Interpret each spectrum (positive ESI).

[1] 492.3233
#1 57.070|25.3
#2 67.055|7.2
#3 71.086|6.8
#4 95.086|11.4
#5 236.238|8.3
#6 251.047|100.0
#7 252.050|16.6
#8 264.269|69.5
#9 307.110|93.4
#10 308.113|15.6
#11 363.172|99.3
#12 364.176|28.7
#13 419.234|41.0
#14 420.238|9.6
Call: Ion formula C28H47NO4P+; adduct and structure open. Class: Organic phosphoric acids and derivatives. Observed at 6.7 min.
Peak assignments: 57.070: C4H9+ | 67.055: C5H7+ | 71.086: C5H11+ | 95.086: C7H11+ | 236.238: C16H30N+ | 251.047: C12H12O4P+ | 264.269: C18H34N+ | 307.110: C16H20O4P+ | 363.172: C20H28O4P+ | 419.234: C24H36O4P+ (C4H11N lost)

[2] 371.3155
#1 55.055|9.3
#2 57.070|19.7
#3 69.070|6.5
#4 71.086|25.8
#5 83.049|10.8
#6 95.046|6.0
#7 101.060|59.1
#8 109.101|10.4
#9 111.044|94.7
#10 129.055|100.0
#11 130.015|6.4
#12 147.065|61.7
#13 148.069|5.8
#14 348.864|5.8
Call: [M+H]+ of Di(2-ethylhexyl) adipate (C22H42O4); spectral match. CCCCC(CC)COC(=O)CCCCC(=O)OCC(CC)CCCC. Class: Fatty Acyls. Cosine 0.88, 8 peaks. Observed at 7.3 min.
Peak assignments: 55.055: C4H7+ | 57.070: C4H9+ (piece *CCCC) | 71.086: C5H11+ | 83.049: C5H7O+ | 101.060: C5H9O2+ | 111.044: C6H7O2+ | 129.055: C6H9O3+ | 147.065: C6H11O4+

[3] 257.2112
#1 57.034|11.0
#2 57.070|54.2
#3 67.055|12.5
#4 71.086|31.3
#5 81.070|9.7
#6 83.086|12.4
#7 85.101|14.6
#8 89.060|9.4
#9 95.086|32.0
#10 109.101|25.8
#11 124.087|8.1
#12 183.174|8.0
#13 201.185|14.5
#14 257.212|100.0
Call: Ion formula C15H29O3+; adduct and structure open. Class: Glycerolipids. Possibly formed in the source. Observed at 7.7 min.
Peak assignments: 57.034: C3H5O+ | 57.070: C4H9+ | 67.055: C5H7+ | 71.086: C5H11+ | 81.070: C6H9+ | 83.086: C6H11+ | 85.101: C6H13+ | 95.086: C7H11+ | 109.101: C8H13+ | 183.174: C12H23O+ (C3H6O2 lost) | 201.185: C12H25O2+ (C3H4O lost) | 257.212: C15H29O3+ precursor

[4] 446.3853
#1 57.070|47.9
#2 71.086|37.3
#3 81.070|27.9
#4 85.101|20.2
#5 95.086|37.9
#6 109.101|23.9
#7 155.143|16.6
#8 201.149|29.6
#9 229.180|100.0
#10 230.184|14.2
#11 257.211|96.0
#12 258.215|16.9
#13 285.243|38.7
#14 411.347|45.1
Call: Likely formula C25H48O5 ([M+NH4]+, ion C25H52NO5+). Class: Glycerolipids. Observed at 7.5 min.
Peak assignments: 57.070: C4H9+ | 71.086: C5H11+ | 81.070: C6H9+ | 85.101: C6H13+ | 95.086: C7H11+ | 109.101: C8H13+ | 155.143: C10H19O+ | 201.149: C11H21O3+ | 229.180: C13H25O3+ | 257.211: C15H29O3+ | 285.243: C17H33O3+ | 411.347: C25H47O4+ (H2O + NH3 lost)

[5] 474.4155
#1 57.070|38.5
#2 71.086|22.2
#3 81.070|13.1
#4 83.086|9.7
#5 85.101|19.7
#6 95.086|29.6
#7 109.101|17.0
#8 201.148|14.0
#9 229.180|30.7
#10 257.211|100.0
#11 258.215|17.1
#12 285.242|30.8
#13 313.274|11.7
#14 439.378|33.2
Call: DG 12:0_12:0, C27H52O5, [M+NH4]+; diacylglycerol by its class-specific fragments. The spectrum gives chain length, not branching or attachment site. Observed at 7.7 min.
Peak assignments: 57.070: C4H9+ | 71.086: C5H11+ | 81.070: C6H9+ | 83.086: C6H11+ | 85.101: C6H13+ | 95.086: C7H11+ | 109.101: C8H13+ | 201.148: C11H21O3+ | 229.180: C13H25O3+ | 257.211: C15H29O3+ | 285.242: C17H33O3+ | 313.274: C19H37O3+ | 439.378: C27H51O4+ (H2O + NH3 lost)

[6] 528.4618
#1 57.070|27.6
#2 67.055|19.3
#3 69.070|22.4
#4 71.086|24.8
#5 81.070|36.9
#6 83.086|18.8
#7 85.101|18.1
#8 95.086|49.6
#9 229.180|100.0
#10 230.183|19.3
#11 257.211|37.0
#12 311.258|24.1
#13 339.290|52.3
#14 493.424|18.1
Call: [M+NH4]+ of DG 28:1, C31H58O5 (rule-based lipid annotation). Observed at 8.2 min.
Peak assignments: 57.070: C4H9+ | 67.055: C5H7+ | 69.070: C5H9+ | 71.086: C5H11+ | 81.070: C6H9+ | 83.086: C6H11+ | 85.101: C6H13+ | 95.086: C7H11+ | 229.180: C13H25O3+ | 257.211: C15H29O3+ | 311.258: C19H35O3+ | 339.290: C21H39O3+ | 493.424: C31H57O4+ (H2O + NH3 lost)

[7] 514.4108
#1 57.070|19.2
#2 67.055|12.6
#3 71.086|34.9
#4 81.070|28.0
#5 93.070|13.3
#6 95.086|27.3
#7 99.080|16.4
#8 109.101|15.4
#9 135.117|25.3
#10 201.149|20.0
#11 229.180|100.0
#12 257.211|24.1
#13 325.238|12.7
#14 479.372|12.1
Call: Ion formula C29H56NO6+; adduct and structure open. Class: Glycerolipids. Observed at 6.9 min.
Peak assignments: 57.070: C4H9+ | 67.055: C5H7+ | 71.086: C5H11+ | 81.070: C6H9+ | 93.070: C7H9+ | 95.086: C7H11+ | 99.080: C6H11O+ | 109.101: C8H13+ | 135.117: C10H15+ | 201.149: C11H21O3+ | 229.180: C13H25O3+ | 257.211: C15H29O3+ | 325.238: C19H33O4+ | 479.372: C29H51O5+ (H2O + NH3 lost)

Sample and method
Organism or sample type: Homo sapiens
Acquired on: Q Exactive
Run details: material: human milk
